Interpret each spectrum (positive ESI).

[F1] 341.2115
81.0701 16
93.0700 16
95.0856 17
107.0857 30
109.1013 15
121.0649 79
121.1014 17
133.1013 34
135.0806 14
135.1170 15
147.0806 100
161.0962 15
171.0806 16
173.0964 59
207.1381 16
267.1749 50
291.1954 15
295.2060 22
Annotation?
Ion formula C22H29O3+; adduct and structure open. Likely class: Steroids and steroid derivatives. (p = 1.00). It comes off at 7.8 min.
Annotated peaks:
  m/z 81.0701 C6H9+
  m/z 93.0700 C7H9+
  m/z 95.0856 C7H11+
  m/z 107.0857 C8H11+
  m/z 109.1013 C8H13+
  m/z 121.0649 C8H9O+
  m/z 121.1014 C9H13+
  m/z 135.0806 C9H11O+
  m/z 135.1170 C10H15+
  m/z 147.0806 C10H11O+
  m/z 161.0962 C11H13O+
  m/z 171.0806 C12H11O+
  m/z 173.0964 C12H13O+
  m/z 207.1381 C13H19O2+
  m/z 267.1749 C19H23O+
  m/z 291.1954 C18H27O3+
  m/z 295.2060 C21H27O+

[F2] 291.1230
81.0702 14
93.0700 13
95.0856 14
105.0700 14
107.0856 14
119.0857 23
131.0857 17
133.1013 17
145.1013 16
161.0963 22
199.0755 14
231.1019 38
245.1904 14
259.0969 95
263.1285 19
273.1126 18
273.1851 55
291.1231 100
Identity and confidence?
Ion formula C16H19O5+; adduct and structure open. (p = 0.99). It comes off at 7.8 min.
Annotated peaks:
  m/z 81.0702 C6H9+
  m/z 93.0700 C7H9+
  m/z 95.0856 C7H11+
  m/z 105.0700 C8H9+
  m/z 107.0856 C8H11+
  m/z 119.0857 C9H11+
  m/z 131.0857 C10H11+
  m/z 145.1013 C11H13+
  m/z 161.0963 C11H13O+
  m/z 199.0755 C13H11O2+
  m/z 231.1019 C14H15O3+
  m/z 259.0969 C15H15O4+
  m/z 263.1285 C15H19O4+
  m/z 273.1126 C16H17O4+
  m/z 291.1231 C16H19O5+ precursor

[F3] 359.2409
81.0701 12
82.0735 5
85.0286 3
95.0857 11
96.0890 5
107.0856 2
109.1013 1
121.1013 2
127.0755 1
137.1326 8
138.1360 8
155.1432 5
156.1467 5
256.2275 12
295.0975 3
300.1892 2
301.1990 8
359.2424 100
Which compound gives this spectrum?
Ion C17H36NaO6+, likely [M+Na]+ of C17H36O6; structure open. This ion alone may not settle the call. (p = 0.91). It comes off at 8.1 min.
Annotated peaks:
  m/z 81.0701 C6H9+
  m/z 85.0286 C4H5O2+
  m/z 95.0857 C7H11+
  m/z 107.0856 C8H11+
  m/z 109.1013 C8H13+
  m/z 121.1013 C9H13+
  m/z 127.0755 C7H11O2+
  m/z 137.1326 C10H17+
  m/z 155.1432 C10H19O+
  m/z 301.1990 C14H30NaO5+
  m/z 359.2424 C17H36NaO6+ precursor

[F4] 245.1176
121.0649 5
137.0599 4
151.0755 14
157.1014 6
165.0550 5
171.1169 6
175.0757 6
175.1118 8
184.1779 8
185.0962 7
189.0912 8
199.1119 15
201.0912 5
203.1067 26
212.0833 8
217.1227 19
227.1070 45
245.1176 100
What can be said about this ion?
Ion formula C15H17O3+; adduct and structure open. (p = 1.00). It comes off at 8.1 min.
Annotated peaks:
  m/z 121.0649 C8H9O+
  m/z 137.0599 C8H9O2+
  m/z 151.0755 C9H11O2+
  m/z 157.1014 C12H13+
  m/z 165.0550 C9H9O3+
  m/z 171.1169 C13H15+
  m/z 175.0757 C11H11O2+
  m/z 175.1118 C12H15O+
  m/z 185.0962 C13H13O+
  m/z 189.0912 C12H13O2+
  m/z 199.1119 C14H15O+
  m/z 201.0912 C13H13O2+
  m/z 203.1067 C13H15O2+
  m/z 212.0833 C14H12O2+•
  m/z 217.1227 C14H17O2+
  m/z 227.1070 C15H15O2+
  m/z 245.1176 C15H17O3+ precursor

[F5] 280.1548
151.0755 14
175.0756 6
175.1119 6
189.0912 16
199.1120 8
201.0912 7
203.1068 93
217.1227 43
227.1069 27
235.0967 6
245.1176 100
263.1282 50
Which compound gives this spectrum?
Ion C15H22NO4+, likely [M+NH4]+ of C15H18O4; structure open. (p = 0.99). It comes off at 8.1 min.
Annotated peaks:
  m/z 151.0755 C9H11O2+
  m/z 175.0756 C11H11O2+
  m/z 175.1119 C12H15O+
  m/z 189.0912 C12H13O2+
  m/z 199.1120 C14H15O+
  m/z 201.0912 C13H13O2+
  m/z 203.1068 C13H15O2+
  m/z 217.1227 C14H17O2+
  m/z 227.1069 C15H15O2+
  m/z 235.0967 C13H15O4+
  m/z 245.1176 C15H17O3+
  m/z 263.1282 C15H19O4+

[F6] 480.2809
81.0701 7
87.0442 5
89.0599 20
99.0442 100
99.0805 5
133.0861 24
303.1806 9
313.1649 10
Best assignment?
Ion C22H42NO10+, likely [M+NH4]+ of C22H38O10; structure open. (p = 0.95). It comes off at 8.2 min.
Annotated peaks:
  m/z 81.0701 C6H9+
  m/z 87.0442 C4H7O2+
  m/z 89.0599 C4H9O2+
  m/z 99.0442 C5H7O2+
  m/z 99.0805 C6H11O+
  m/z 303.1806 C15H27O6+

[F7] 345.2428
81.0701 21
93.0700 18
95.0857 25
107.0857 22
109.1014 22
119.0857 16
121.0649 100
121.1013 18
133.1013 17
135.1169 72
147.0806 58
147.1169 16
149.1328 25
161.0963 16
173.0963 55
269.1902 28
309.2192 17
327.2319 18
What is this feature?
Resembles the [M+H]+ spectrum of Boldenone (CC12C=CC(=O)C=C1CCC1C2CCC2(C)C(O)CCC12, m/z 287.2006); the precursor differs by +C3H6O. Formula C22H32O3, [M+H]+. The formula is firmer than the structure. It comes off at 8.2 min.
Annotated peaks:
  m/z 81.0701 C6H9+
  m/z 93.0700 C7H9+
  m/z 95.0857 C7H11+
  m/z 107.0857 C8H11+
  m/z 109.1014 C8H13+
  m/z 119.0857 C9H11+
  m/z 121.0649 C8H9O+
  m/z 121.1013 C9H13+
  m/z 135.1169 C10H15+
  m/z 147.0806 C10H11O+
  m/z 147.1169 C11H15+
  m/z 149.1328 C11H17+
  m/z 161.0963 C11H13O+
  m/z 173.0963 C12H13O+
  m/z 269.1902 C19H25O+
  m/z 327.2319 C22H31O2+

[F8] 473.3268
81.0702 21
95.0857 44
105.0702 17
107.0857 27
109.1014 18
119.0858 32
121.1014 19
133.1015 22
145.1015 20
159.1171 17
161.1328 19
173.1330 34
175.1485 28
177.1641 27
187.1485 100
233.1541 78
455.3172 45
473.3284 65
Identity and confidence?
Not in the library, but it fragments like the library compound (C=C(C)C1CCC2(C(=O)O)CCC3(C)C(CCC4C5(C)CCC(=O)C(C)(C)C5C(O)CC43C)C12) offset by +1.9793 = +O -CH2. Ion C29H45O5+, neutral C29H44O5. Treat the relationship as a lead only. It comes off at 8.3 min.
Annotated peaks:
  m/z 81.0702 C6H9+
  m/z 95.0857 C7H11+
  m/z 105.0702 C8H9+
  m/z 107.0857 C8H11+
  m/z 109.1014 C8H13+
  m/z 119.0858 C9H11+
  m/z 121.1014 C9H13+
  m/z 145.1015 C11H13+
  m/z 159.1171 C12H15+
  m/z 161.1328 C12H17+
  m/z 173.1330 C13H17+
  m/z 175.1485 C13H19+
  m/z 177.1641 C13H21+
  m/z 187.1485 C14H19+
  m/z 233.1541 C15H21O2+
  m/z 455.3172 C29H43O4+
  m/z 473.3284 C29H45O5+ precursor

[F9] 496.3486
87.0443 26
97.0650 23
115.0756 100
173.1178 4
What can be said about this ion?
Ion C24H50NO9+, likely [M+NH4]+ of C24H46O9; structure open. (p = 0.95). It comes off at 8.3 min.
Annotated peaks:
  m/z 87.0443 C4H7O2+
  m/z 97.0650 C6H9O+
  m/z 115.0756 C6H11O2+
  m/z 173.1178 C9H17O3+

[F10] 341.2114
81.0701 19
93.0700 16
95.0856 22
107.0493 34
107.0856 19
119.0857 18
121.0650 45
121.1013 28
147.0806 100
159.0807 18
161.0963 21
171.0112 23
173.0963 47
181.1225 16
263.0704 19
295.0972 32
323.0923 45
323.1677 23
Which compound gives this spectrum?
Ion formula C22H29O3+; adduct and structure open. (p = 1.00). It comes off at 8.4 min.
Ranked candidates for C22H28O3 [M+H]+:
  CC1CC2C3CCC4=CC(=O)C=CC4(C)C3=CCC2(C)C1C(=O)CO 0.07
  COc1ccc2c(c1)CCC1C2CCC2(C)C1CCC21CCC(=O)O1 0.07
  COc1ccc2c(c1)CCC1C2CCC2(C)C1CC1CCC(=O)OC12 0.03
  something else 0.83
Annotated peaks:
  m/z 81.0701 C6H9+
  m/z 93.0700 C7H9+
  m/z 95.0856 C7H11+
  m/z 107.0493 C7H7O+
  m/z 107.0856 C8H11+
  m/z 119.0857 C9H11+
  m/z 121.0650 C8H9O+
  m/z 121.1013 C9H13+
  m/z 147.0806 C10H11O+
  m/z 159.0807 C11H11O+
  m/z 161.0963 C11H13O+
  m/z 173.0963 C12H13O+
  m/z 181.1225 C11H17O2+

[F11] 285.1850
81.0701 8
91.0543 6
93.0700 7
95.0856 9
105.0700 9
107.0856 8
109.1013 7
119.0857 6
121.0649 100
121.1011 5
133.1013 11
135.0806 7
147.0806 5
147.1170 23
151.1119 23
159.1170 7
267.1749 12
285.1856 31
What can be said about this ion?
Level 3: C19H24O2 | [M+H]+ | Androsta-1,4-Dien-3,17-Dione or isomer | C1CC(=O)C2(C)CCC3C(CCC4=CC(=O)C=CC43C)C12. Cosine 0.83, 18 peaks. It comes off at 8.4 min.
Annotated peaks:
  m/z 81.0701 C6H9+
  m/z 91.0543 C7H7+
  m/z 93.0700 C7H9+
  m/z 95.0856 C7H11+
  m/z 105.0700 C8H9+
  m/z 107.0856 C8H11+
  m/z 109.1013 C8H13+
  m/z 121.0649 C8H9O+
  m/z 135.0806 C9H11O+
  m/z 147.0806 C10H11O+
  m/z 147.1170 C11H15+
  m/z 151.1119 C10H15O+
  m/z 159.1170 C12H15+
  m/z 267.1749 C19H23O+
  m/z 285.1856 C19H25O2+ precursor

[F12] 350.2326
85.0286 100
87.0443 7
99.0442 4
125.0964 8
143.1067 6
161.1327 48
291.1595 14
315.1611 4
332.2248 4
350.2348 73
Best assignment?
Ion formula C20H32NO4+; adduct and structure open. (p = 1.00). It comes off at 8.4 min.
Annotated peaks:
  m/z 85.0286 C4H5O2+
  m/z 87.0443 C4H7O2+
  m/z 99.0442 C5H7O2+
  m/z 125.0964 C8H13O+
  m/z 143.1067 C8H15O2+
  m/z 161.1327 C12H17+
  m/z 291.1595 C17H23O4+
  m/z 350.2348 C20H32NO4+ precursor

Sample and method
Source given for the study: environmental samples
Acquired on: Q Exactive
Study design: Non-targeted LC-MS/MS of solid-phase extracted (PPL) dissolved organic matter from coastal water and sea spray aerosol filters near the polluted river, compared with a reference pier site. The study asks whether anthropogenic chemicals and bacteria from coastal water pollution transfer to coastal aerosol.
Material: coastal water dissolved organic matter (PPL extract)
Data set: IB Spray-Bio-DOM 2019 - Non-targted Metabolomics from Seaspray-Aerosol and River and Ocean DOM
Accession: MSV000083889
